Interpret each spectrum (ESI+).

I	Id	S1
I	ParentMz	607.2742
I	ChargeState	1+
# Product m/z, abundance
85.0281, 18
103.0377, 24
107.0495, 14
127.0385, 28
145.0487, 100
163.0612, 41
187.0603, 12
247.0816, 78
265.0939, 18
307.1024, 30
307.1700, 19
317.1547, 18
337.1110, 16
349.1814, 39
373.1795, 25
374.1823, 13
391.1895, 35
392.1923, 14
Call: C31H43O12+; most likely C31H42O12 as [M+H]+. No structure assigned. Retention time: 223 s.
Assigned peaks: 349.1814 C23H25O3+ | 337.1110 C13H21O10+ | 317.1547 C22H21O2+ | 307.1700 C21H23O2+ | 307.1024 C12H19O9+ | 247.0816 C10H15O7+ | 187.0603 C8H11O5+ | 145.0487 C6H9O4+ | 127.0385 C6H7O3+ | 107.0495 C7H7O+ | 85.0281 C4H5O2+

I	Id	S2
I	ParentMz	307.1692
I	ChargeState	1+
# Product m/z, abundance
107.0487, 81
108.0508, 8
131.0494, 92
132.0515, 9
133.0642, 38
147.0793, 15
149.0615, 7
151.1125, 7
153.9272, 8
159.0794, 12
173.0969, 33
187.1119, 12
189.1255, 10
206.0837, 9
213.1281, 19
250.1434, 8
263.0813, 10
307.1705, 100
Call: Ion formula C21H23O2+; adduct and structure open. Retention time: 207 s.
Assigned peaks: 307.1705 C21H23O2+ precursor | 213.1281 C15H17O+ (loss of C6H6O) | 187.1119 C13H15O+ (loss of C8H8O) | 173.0969 C12H13O+ (loss of C9H10O) | 159.0794 C11H11O+ (loss of C10H12O) | 151.1125 C10H15O+ (loss of C11H8O) | 133.0642 C9H9O+ (loss of C12H14O) | 131.0494 C9H7O+ (loss of C12H16O) | 107.0487 C7H7O+

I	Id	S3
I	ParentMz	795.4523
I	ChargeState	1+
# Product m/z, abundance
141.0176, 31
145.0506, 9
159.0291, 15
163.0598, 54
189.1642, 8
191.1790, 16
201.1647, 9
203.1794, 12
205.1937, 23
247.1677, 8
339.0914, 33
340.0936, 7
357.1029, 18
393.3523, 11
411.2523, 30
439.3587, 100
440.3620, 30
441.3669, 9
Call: [M+H]+ of C42H66O14: Zingibroside R1, CC1(C)CCC2(C(=O)O)CCC3(C)C(=CCC4C5(C)CCC(OC6OC(C(=O)O)C(O)C(O)C6OC6OC(CO)C(O)C(O)C6O)C(C)(C)C5CCC43C)C2C1, or an isomer much like it. Likely class: Prenol lipids. Retention time: 301 s.
Assigned peaks: 439.3587 C30H47O2+ | 411.2523 C26H35O4+ | 393.3523 C29H45+ | 357.1029 C12H21O12+ | 339.0914 C12H19O11+ | 247.1677 C16H23O2+ | 203.1794 C15H23+ | 201.1647 C15H21+ | 191.1790 C14H23+ | 189.1642 C14H21+ | 163.0598 C6H11O5+ | 159.0291 C6H7O5+ | 141.0176 C6H5O4+
Possible structures for C42H66O14 [M+H]+ (probability): Zingibroside R1, CC1(C)CCC2(C(=O)O)CCC3(C)C(=CCC4C5(C)CCC(OC6OC(C(=O)O)C(O)C(O)C6OC6OC(CO)C(O)C(O)C6O)C(C)(C)C5CCC43C)C2C1 (35%) | CC1(C)CCC2(C(=O)O)CCC3(C)C(=CCC4C5(C)CCC(OC6OC(C(=O)O)C(O)C(OC7OC(CO)C(O)C(O)C7O)C6O)C(C)(C)C5CCC43C)C2C1 (10%) | Calendulaglycoside E, CC1(C)CCC2(C(=O)O)CCC3(C)C(=CCC4C5(C)CCC(OC6OC(C(=O)O)C(OC7OC(CO)C(O)C(O)C7O)C(O)C6O)C(C)(C)C5CCC43C)C2C1 (8%) | CC1CCC2(C(=O)OC3OC(CO)C(O)C(O)C3O)CCC3(C)C(=CCC4C5(C)CCC(OC6OC(C(=O)O)C(O)C(O)C6O)C(C)(C)C5CCC43C)C2C1C (6%) | not listed (41%)

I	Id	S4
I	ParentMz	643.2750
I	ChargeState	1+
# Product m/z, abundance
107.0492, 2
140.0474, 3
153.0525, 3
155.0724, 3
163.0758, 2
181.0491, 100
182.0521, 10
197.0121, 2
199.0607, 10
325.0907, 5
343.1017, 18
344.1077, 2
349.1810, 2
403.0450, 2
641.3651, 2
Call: Ion formula C34H43O12+; adduct and structure open. Likely class: Tannins. Retention time: 237 s.
Assigned peaks: 343.1017 C15H19O9+ | 325.0907 C15H17O8+ | 199.0607 C9H11O5+ | 181.0491 C9H9O4+

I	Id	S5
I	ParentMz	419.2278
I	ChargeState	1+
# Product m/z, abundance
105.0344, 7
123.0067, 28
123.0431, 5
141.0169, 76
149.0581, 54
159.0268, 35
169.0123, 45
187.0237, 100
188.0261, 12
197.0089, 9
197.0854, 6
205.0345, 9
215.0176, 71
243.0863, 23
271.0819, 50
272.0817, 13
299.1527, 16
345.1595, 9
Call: C20H35O9+; most likely C20H34O9 as [M+H]+. No structure assigned. Likely class: Carboxylic acids and derivatives. Retention time: 320 s.
Assigned peaks: 243.0863 C11H15O6+ (loss of C9H20O3) | 215.0176 C8H7O7+ | 205.0345 C7H9O7+ | 197.0089 C8H5O6+ | 187.0237 C7H7O6+ | 169.0123 C7H5O5+ | 123.0431 C7H7O2+

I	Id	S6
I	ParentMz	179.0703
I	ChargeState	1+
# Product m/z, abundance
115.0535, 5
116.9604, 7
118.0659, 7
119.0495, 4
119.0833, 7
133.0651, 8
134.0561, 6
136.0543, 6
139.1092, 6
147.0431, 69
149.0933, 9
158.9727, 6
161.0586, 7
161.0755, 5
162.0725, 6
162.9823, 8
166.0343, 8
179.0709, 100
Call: C10H11O3+; most likely C10H10O3 as [M+H]+. No structure assigned. Retention time: 172 s.
Assigned peaks: 179.0709 C10H11O3+ precursor | 161.0586 C10H9O2+ (loss of H2O) | 147.0431 C9H7O2+ (loss of CH4O) | 133.0651 C9H9O+ (loss of CH2O2) | 119.0495 C8H7O+ (loss of C2H4O2) | 115.0535 C9H7+ (loss of CH2O2 + H2O)
Possible structures for C10H10O3 [M+H]+ (probability): Methyl 4-hydroxycinnamate, COC(=O)C=Cc1ccc(O)cc1 (19%) | Coniferyl aldehyde, COc1cc(C=CC=O)ccc1O (4%) | methyl 3-formylbicyclo[2.2.1]hepta-2,5-diene-2-carboxylate, COC(=O)C1=C(C=O)C2C=CC1C2 (3%) | not listed (74%)

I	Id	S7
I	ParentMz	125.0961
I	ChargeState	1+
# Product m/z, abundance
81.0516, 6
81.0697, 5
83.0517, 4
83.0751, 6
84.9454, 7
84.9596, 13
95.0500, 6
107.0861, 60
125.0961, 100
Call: C8H13O+; most likely C8H12O as [M+H]+. No structure assigned. Retention time: 56 s.
Assigned peaks: 125.0961 C8H13O+ precursor | 107.0861 C8H11+ (loss of H2O) | 95.0500 C6H7O+ (loss of C2H6) | 81.0697 C6H9+ (loss of C2H4O)

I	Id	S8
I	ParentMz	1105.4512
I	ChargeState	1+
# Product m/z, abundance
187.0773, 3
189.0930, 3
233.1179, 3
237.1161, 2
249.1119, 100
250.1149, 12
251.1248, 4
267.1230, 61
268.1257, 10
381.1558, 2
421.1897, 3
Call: Ion formula C54H73O24+; adduct and structure open. Likely class: Lignan glycosides. Retention time: 163 s.
Assigned peaks: 267.1230 C14H19O5+ | 249.1119 C14H17O4+
Possible structures for C27H36O12 [2M+H]+ (probability): Lyoniside, COc1cc(C2c3c(cc(OC)c(O)c3OC)CC(CO)C2COC2OCC(O)C(O)C2O)cc(OC)c1O (30%) | COc1cc(C2c3c(cc(OC)c(OC4OCC(O)C(O)C4O)c3OC)CC(CO)C2CO)cc(OC)c1O (12%) | COc1cc(C2c3c(cc(OC)c(O)c3OC)CC(COC3C(O)OCC(O)C3O)C2CO)cc(OC)c1O (4%) | not listed (54%)

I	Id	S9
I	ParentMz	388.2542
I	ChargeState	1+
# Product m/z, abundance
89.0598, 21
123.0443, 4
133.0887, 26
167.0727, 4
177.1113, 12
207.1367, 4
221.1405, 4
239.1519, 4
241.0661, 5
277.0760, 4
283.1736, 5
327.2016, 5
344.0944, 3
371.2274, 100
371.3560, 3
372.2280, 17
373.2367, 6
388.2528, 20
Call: Ion formula C16H38NO9+; adduct and structure open. Likely class: Organooxygen compounds. Retention time: 139 s.
Assigned peaks: 388.2528 C16H38NO9+ precursor | 371.2274 C16H35O9+ (loss of NH3) | 327.2016 C14H31O8+ (loss of C2H7NO) | 283.1736 C12H27O7+ (loss of C4H11NO2) | 207.1367 C13H19O2+ (loss of C3H19NO7) | 177.1113 C8H17O4+ | 89.0598 C4H9O2+

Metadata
Species: Homo sapiens
MS platform: maXis
Study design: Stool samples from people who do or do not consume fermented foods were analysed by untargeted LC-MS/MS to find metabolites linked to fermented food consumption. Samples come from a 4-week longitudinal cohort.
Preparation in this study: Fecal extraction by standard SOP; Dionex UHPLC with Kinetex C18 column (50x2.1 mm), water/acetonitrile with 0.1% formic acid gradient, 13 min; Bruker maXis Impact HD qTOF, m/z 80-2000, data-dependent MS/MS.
Sample: material: feces
Study: Danone fermentation study
Accession: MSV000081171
